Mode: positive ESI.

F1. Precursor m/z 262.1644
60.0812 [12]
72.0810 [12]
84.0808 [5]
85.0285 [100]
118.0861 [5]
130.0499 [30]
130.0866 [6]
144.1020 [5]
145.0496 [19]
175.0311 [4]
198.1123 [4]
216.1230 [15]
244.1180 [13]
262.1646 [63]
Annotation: Level 3: CAR 5:0;O | C12H23NO5 | [M+H]+. The places of the oxygens and of any double bond are not determined. Elutes at 25 s.
Peak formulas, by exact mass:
- 262.1646 = C12H24NO5+ precursor
- 216.1230 = C10H18NO4+ (C2H6O lost)
- 198.1123 = C10H16NO3+ (C2H8O2 lost)
- 145.0496 = C6H9O4+ (C6H15NO lost)
- 144.1020 = C7H14NO2+ (C5H10O3 lost)
- 130.0866 = C6H12NO2+ (C6H12O3 lost)
- 130.0499 = C5H8NO3+ (C7H16O2 lost)
- 118.0861 = C5H12NO2+ (C7H12O3 lost)
- 85.0285 = C4H5O2+ (C8H19NO3 lost)
- 84.0808 = C5H10N+ (C7H14O5 lost)
- 72.0810 = C4H10N+ (C8H14O5 lost)
- 60.0812 = C3H10N+

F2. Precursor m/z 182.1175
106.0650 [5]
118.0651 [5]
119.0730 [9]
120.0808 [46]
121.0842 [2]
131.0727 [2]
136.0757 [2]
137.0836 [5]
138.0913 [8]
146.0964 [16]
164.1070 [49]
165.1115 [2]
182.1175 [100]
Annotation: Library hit: N-Phenyldiethanolamine; C10H15NO2; [M+H]+; OCCN(CCO)c1ccccc1. Elutes at 38 s.
Peak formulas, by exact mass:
- 182.1175 = C10H16NO2+ precursor
- 164.1070 = C10H14NO+ (H2O lost)
- 146.0964 = C10H12N+ (2 H2O lost)
- 138.0913 = C8H12NO+ (C2H4O lost)
- 137.0836 = C8H11NO+•
- 120.0808 = C8H10N+ (C2H6O2 lost)
- 119.0730 = C8H9N+•
- 118.0651 = C8H8N+ (C2H8O2 lost)
- 106.0650 = C7H8N+ (C3H8O2 lost)

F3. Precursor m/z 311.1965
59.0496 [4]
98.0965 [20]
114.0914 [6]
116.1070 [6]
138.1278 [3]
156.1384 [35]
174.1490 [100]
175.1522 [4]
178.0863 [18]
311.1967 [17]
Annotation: Best ion formula, uncertain: C16H27N2O4+. (p = 0.75). Elutes at 164 s.
Ranked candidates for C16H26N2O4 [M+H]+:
- CC(O)CN(CC(C)O)CC(C)OC(=O)Nc1ccccc1 (in silico) 0.15
- something else 0.85
Peak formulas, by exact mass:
- 311.1967 = C16H27N2O4+ precursor
- 178.0863 = C10H12NO2+ (C6H15NO2 lost)
- 174.1490 = C9H20NO2+ (C7H7NO2 lost)
- 156.1384 = C9H18NO+ (C7H9NO3 lost)
- 116.1070 = C6H14NO+ (C10H13NO3 lost)
- 114.0914 = C6H12NO+ (C10H15NO3 lost)
- 98.0965 = C6H12N+

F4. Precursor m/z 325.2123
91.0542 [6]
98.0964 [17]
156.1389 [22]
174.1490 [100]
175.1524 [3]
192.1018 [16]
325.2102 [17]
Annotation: Level 4: C17H28N2O4 | [M+H]+. Elutes at 169 s.
Peak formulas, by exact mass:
- 325.2102 = C17H29N2O4+ precursor
- 192.1018 = C11H14NO2+ (C6H15NO2 lost)
- 174.1490 = C9H20NO2+ (C8H9NO2 lost)
- 156.1389 = C9H18NO+ (C8H11NO3 lost)
- 98.0964 = C6H12N+
- 91.0542 = C7H7+

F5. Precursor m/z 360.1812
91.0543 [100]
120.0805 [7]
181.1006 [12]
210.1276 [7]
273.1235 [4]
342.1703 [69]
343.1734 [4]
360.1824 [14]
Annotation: Ion C20H26NO5+, likely [M+H]+ of C20H25NO5; structure open. Likely class: Benzene and substituted derivatives. (p = 0.71). Elutes at 170 s.
Ranked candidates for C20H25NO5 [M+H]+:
- 2-[(dibenzylamino)methyl]oxane-2,3,4,5-tetrol, OC1COC(O)(CN(Cc2ccccc2)Cc2ccccc2)C(O)C1O 0.41
- 1-(dibenzylamino)-3,4,5,6-tetrahydroxyhexan-2-one, O=C(CN(Cc1ccccc1)Cc1ccccc1)C(O)C(O)C(O)CO 0.04
- 3-(dibenzylamino)-6-(hydroxymethyl)oxane-2,4,5-triol, OCC1OC(O)C(N(Cc2ccccc2)Cc2ccccc2)C(O)C1O 0.04
- something else 0.51
Peak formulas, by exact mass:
- 360.1824 = C20H26NO5+ precursor
- 342.1703 = C20H24NO4+ (H2O lost)
- 210.1276 = C15H16N+ (C5H10O5 lost)
- 181.1006 = C14H13+ (C6H13NO5 lost)
- 120.0805 = C8H10N+
- 91.0543 = C7H7+

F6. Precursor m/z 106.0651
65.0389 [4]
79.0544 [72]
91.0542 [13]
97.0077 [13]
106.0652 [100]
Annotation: Ion formula C7H8N+; adduct and structure open. (p = 0.99). Elutes at 173 s.
Peak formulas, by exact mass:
- 106.0652 = C7H8N+ precursor
- 79.0544 = C6H7+ (HCN lost)
- 65.0389 = C5H5+ (C2H3N lost)

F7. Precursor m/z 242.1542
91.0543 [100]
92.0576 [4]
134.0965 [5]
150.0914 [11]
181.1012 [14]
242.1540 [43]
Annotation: Ion formula C16H20NO+; adduct and structure open. Likely class: Benzene and substituted derivatives. (p = 1.00). Elutes at 176 s.
Peak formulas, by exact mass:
- 242.1540 = C16H20NO+ precursor
- 181.1012 = C14H13+ (C2H7NO lost)
- 150.0914 = C9H12NO+ (C7H8 lost)
- 134.0965 = C9H12N+ (C7H8O lost)
- 91.0543 = C7H7+ (C9H13NO lost)

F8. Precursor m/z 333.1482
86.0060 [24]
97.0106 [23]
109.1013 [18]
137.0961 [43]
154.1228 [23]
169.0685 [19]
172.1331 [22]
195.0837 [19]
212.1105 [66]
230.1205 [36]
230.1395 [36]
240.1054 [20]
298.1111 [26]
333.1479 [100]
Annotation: Ion C14H25N2O5S+, likely [M+H]+ of C14H24N2O5S; structure open. Likely class: Carboxylic acids and derivatives. (p = 0.91). Elutes at 184 s.
Ranked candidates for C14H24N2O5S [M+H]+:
- O=C(O)CCCCCCCC1NC(C(=O)NCC(=O)O)CS1 (in silico) 0.17
- something else 0.83
Peak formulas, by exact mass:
- 333.1479 = C14H25N2O5S+ precursor
- 298.1111 = C14H20NO4S+ (H2O + NH3 lost)
- 240.1054 = C12H18NO2S+ (C2H7NO3 lost)
- 230.1395 = C11H20NO4+ (C3H5NOS lost)
- 230.1205 = C11H20NO2S+ (C3H5NO3 lost)
- 212.1105 = C11H18NOS+ (C3H7NO4 lost)
- 195.0837 = C11H15OS+ (C3H10N2O4 lost)
- 172.1331 = C9H18NO2+ (C5H7NO3S lost)
- 169.0685 = C9H13OS+ (C5H12N2O4 lost)
- 154.1228 = C9H16NO+ (C5H9NO4S lost)
- 137.0961 = C9H13O+ (C5H12N2O4S lost)
- 109.1013 = C8H13+
- 97.0106 = C5H5S+
- 86.0060 = C3H4NS+

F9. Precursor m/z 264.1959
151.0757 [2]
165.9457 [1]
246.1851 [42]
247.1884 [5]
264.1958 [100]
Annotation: Ion formula C16H26NO2+; adduct and structure open. (p = 0.97). Elutes at 207 s.
Ranked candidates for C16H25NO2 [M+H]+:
- Fawcettimine, CC1CC2CC(=O)C3CCCN4CCCC23C4(O)C1 0.17
- Lycodoline, CC1CC2CC(=O)C3CCCN4CCCC2(O)C34C1 0.13
- CC1CC2CC3OC24C(O)CCN2CCCC3C24C1 0.07
- something else 0.63
Peak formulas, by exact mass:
- 264.1958 = C16H26NO2+ precursor
- 246.1851 = C16H24NO+ (H2O lost)
- 151.0757 = C9H11O2+ (C7H15N lost)

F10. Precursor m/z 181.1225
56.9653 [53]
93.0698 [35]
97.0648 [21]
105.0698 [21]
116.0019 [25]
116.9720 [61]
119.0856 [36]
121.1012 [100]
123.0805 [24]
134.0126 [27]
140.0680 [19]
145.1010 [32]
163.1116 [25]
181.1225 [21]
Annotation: Ion formula C11H17O2+; adduct and structure open. This ion alone may not settle the call. (p = 0.91). Elutes at 213 s.
Peak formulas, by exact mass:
- 181.1225 = C11H17O2+ precursor
- 163.1116 = C11H15O+ (H2O lost)
- 145.1010 = C11H13+ (2 H2O lost)
- 123.0805 = C8H11O+ (C3H6O lost)
- 121.1012 = C9H13+ (C2H4O2 lost)
- 119.0856 = C9H11+ (C2H6O2 lost)
- 105.0698 = C8H9+ (C3H8O2 lost)
- 97.0648 = C6H9O+ (C5H8O lost)
- 93.0698 = C7H9+ (C4H8O2 lost)

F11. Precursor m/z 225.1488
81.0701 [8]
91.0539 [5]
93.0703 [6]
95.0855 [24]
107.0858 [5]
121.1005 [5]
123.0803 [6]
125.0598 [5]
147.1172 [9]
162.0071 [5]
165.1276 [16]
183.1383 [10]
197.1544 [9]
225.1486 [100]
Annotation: Ion formula C13H21O3+; adduct and structure open. (p = 0.99). Elutes at 226 s.
Peak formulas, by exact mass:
- 225.1486 = C13H21O3+ precursor
- 197.1544 = C12H21O2+ (CO lost)
- 183.1383 = C11H19O2+ (C2H2O lost)
- 165.1276 = C11H17O+ (C2H4O2 lost)
- 147.1172 = C11H15+ (C2H6O3 lost)
- 125.0598 = C7H9O2+ (C6H12O lost)
- 123.0803 = C8H11O+ (C5H10O2 lost)
- 121.1005 = C9H13+ (C4H8O3 lost)
- 107.0858 = C8H11+ (C5H10O3 lost)
- 95.0855 = C7H11+ (C6H10O3 lost)
- 93.0703 = C7H9+ (C6H12O3 lost)
- 91.0539 = C7H7+ (C6H14O3 lost)
- 81.0701 = C6H9+ (C7H12O3 lost)

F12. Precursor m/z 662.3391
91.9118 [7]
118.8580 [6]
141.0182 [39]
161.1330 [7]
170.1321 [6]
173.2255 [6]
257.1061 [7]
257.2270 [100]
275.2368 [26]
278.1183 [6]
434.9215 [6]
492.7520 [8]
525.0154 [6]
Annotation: Ion C31H52NO14+, likely [M+NH4]+ of C31H48O14; structure open. Likely class: Steroids and steroid derivatives. (p = 0.90). Elutes at 227 s.
Ranked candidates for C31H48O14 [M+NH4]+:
- CC12CCC(OC3OC(C(=O)O)C(O)C(O)C3O)CC1CCC1C2CCC2(C)C(OC3OC(C(=O)O)C(O)C(O)C3O)CCC12 0.52
- something else 0.48
Peak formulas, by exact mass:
- 278.1183 = C18H16NO2+
- 275.2368 = C19H31O+
- 257.2270 = C19H29+
- 161.1330 = C12H17+
- 141.0182 = C6H5O4+

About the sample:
Source: Homo sapiens
Acquired on: Q Exactive
Sampling clock time: 5:20
Clinical group: sleep deprivation
Method: C18 positive mode Q Exactive
Material: blood plasma
Extract: methanol-water (4:1)
Time: Visit1
Data set: ONR Primary - Human-Plasma
Tags: GNPS, metabolomics, sleep, humans
